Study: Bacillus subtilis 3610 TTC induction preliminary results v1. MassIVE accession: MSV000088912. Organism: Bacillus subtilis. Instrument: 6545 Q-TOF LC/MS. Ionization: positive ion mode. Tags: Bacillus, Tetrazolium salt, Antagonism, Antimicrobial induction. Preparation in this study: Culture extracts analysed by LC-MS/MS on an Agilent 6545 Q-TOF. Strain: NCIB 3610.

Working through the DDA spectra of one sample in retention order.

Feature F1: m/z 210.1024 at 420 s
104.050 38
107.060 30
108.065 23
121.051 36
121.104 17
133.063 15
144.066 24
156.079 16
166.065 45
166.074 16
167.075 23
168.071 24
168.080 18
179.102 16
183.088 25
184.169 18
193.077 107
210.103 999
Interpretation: Ion C13H12N3+, likely [M+H]+ of C13H11N3; structure open.
Structure candidates for C13H11N3 [M+H]+, most likely first: Proflavine, Nc1ccc2cc3ccc(N)cc3nc2c1 (0.44); 5-phenyl-1H-indazol-3-amine, Nc1n[nH]c2ccc(-c3ccccc3)cc12 (0.03); something else (0.53)

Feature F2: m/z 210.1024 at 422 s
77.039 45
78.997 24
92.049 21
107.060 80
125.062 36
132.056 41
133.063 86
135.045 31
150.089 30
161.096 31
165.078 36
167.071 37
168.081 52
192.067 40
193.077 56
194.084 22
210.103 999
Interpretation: Assigned ions: 193.077 C13H9N2+, 168.081 C12H10N+, 107.060 C6H7N2+. Ion C13H12N3+, likely [M+H]+ of C13H11N3; structure open.
Structure candidates for C13H11N3 [M+H]+, most likely first: Proflavine, Nc1ccc2cc3ccc(N)cc3nc2c1 (0.30); acridin-9-ylhydrazine, NNc1c2ccccc2nc2ccccc12 (0.07); 1-phenylbenzimidazol-2-amine, Nc1nc2ccccc2n1-c1ccccc1 (0.04); something else (0.59)

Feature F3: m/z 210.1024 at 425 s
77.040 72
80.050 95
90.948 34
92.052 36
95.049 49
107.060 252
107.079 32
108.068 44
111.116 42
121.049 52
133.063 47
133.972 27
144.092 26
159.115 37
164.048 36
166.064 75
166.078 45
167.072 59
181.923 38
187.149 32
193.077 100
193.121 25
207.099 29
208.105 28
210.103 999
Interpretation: Ion C13H12N3+, likely [M+H]+ of C13H11N3; structure open.

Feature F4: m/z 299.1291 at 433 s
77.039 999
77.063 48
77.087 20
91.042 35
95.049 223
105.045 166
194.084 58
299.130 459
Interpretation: Fragment formulas: 105.045 C6H5N2+, 77.039 C6H5+. Triphenyltetrazolium, C19H15N4, [M]+, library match (level 2). SMILES c1ccc(-c2nn(-c3ccccc3)[n+](-c3ccccc3)n2)cc1. Compound class: Azoles.

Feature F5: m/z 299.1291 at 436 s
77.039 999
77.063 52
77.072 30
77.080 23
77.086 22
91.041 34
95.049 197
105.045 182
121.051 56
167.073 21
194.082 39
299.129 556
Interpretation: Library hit: Triphenyltetrazolium; C19H15N4; [M]+; c1ccc(-c2nn(-c3ccccc3)[n+](-c3ccccc3)n2)cc1. Belongs to Azoles.

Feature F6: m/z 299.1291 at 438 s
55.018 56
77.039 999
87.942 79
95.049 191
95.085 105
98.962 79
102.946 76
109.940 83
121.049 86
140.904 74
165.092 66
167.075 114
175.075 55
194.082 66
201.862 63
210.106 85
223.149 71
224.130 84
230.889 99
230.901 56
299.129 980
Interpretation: The ion is C19H15N4+. Class: Azoles.

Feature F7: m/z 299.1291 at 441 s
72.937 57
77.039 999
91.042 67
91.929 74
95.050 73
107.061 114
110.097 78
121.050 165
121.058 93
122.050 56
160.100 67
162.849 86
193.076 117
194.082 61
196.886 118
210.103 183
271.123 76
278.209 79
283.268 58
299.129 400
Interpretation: Assigned ions: 210.103 C13H12N3+, 121.050 C5H5N4+, 77.039 C6H5+. The ion is C19H15N4+. Class: Azoles.

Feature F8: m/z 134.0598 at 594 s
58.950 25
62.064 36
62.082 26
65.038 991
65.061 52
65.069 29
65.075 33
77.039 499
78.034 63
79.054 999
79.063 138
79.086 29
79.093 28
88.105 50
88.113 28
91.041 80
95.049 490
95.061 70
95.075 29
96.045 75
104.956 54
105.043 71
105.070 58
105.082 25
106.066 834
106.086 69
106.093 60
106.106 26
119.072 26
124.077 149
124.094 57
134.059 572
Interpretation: Peaks explained: 106.066 C7H8N+, 79.054 C6H7+, 65.038 C5H5+. The ion is C8H8NO+.

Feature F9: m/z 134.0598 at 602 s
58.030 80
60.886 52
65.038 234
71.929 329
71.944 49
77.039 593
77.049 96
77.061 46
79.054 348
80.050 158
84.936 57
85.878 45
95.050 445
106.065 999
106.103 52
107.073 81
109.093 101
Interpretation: The ion is C8H8NO+.

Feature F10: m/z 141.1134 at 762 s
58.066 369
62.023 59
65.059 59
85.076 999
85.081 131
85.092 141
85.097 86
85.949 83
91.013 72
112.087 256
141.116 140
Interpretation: Main product ions: 112.087 C5H10N3+, 85.076 C4H9N2+, 58.066 C3H8N+. Ion C6H13N4+, likely [M+H]+ of C6H12N4; structure open.
Structure candidates for C6H12N4 [M+H]+, most likely first: Methenamine, C1N2CN3CN1CN(C2)C3 (0.30); 1,3,5,7-tetrazatricyclo[5.1.1.13,5]decane, C1N2CN1CN1CN(C1)C2 (0.12); 1,3,6,8-tetrazatricyclo[4.3.1.03,8]decane, C1CN2CN3CN1CN2C3 (0.06); something else (0.52)

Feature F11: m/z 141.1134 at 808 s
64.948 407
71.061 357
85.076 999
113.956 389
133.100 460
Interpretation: Ion C6H13N4+, likely [M+H]+ of C6H12N4; structure open.
Structure candidates for C6H12N4 [M+H]+, most likely first: Methenamine, C1N2CN3CN1CN(C2)C3 (0.32); something else (0.68)

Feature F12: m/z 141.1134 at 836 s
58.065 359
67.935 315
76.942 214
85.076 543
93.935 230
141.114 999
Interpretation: Fragments: 85.076 C4H9N2+, 58.065 C3H8N+. Ion C6H13N4+, likely [M+H]+ of C6H12N4; structure open.
Structure candidates for C6H12N4 [M+H]+, most likely first: Methenamine, C1N2CN3CN1CN(C2)C3 (0.32); something else (0.68)

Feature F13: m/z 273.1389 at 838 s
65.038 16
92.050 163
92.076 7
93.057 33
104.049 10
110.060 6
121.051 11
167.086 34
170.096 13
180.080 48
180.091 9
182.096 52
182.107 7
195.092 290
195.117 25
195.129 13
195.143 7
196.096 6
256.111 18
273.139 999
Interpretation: Fragment formulas: 195.092 C13H11N2+, 182.096 C13H12N+, 92.050 C6H6N+. Ion C19H17N2+, likely [M+H]+ of C19H16N2; structure open. Class: Benzene and substituted derivatives.
Structure candidates for C19H16N2 [M+H]+, most likely first: N-(benzhydrylideneamino)aniline, c1ccc(NN=C(c2ccccc2)c2ccccc2)cc1 (0.41); 1,1-diphenyl-N-(1H-pyridin-4-ylidenemethyl)methanimine, C1=CC(=CN=C(c2ccccc2)c2ccccc2)C=CN1 (0.04); something else (0.55)

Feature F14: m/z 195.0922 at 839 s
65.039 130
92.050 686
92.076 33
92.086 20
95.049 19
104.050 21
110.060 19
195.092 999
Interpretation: Fragment formulas: 92.050 C6H6N+, 65.039 C5H5+. The ion is C13H11N2+.

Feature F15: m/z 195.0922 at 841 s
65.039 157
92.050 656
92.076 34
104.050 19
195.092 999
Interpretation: Fragments: 92.050 C6H6N+, 65.039 C5H5+. The ion is C13H11N2+.

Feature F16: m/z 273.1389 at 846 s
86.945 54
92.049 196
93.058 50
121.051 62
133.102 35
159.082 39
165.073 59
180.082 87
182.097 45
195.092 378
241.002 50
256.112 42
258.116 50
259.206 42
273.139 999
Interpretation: Fragments: 195.092 C13H11N2+, 92.049 C6H6N+. Ion C19H17N2+, likely [M+H]+ of C19H16N2; structure open. Class: Benzene and substituted derivatives.
Structure candidates for C19H16N2 [M+H]+, most likely first: N-(benzhydrylideneamino)aniline, c1ccc(NN=C(c2ccccc2)c2ccccc2)cc1 (0.41); 1,1-diphenyl-N-(1H-pyridin-4-ylidenemethyl)methanimine, C1=CC(=CN=C(c2ccccc2)c2ccccc2)C=CN1 (0.04); something else (0.55)

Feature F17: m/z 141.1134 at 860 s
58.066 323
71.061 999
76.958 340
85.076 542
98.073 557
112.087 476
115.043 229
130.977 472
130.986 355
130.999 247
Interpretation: Assigned ions: 85.076 C4H9N2+, 71.061 C3H7N2+. The ion is C6H13N4+.

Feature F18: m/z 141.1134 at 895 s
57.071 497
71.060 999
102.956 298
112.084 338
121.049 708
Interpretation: Assigned ions: 71.060 C3H7N2+, 57.071 C4H9+. The ion is C6H13N4+.
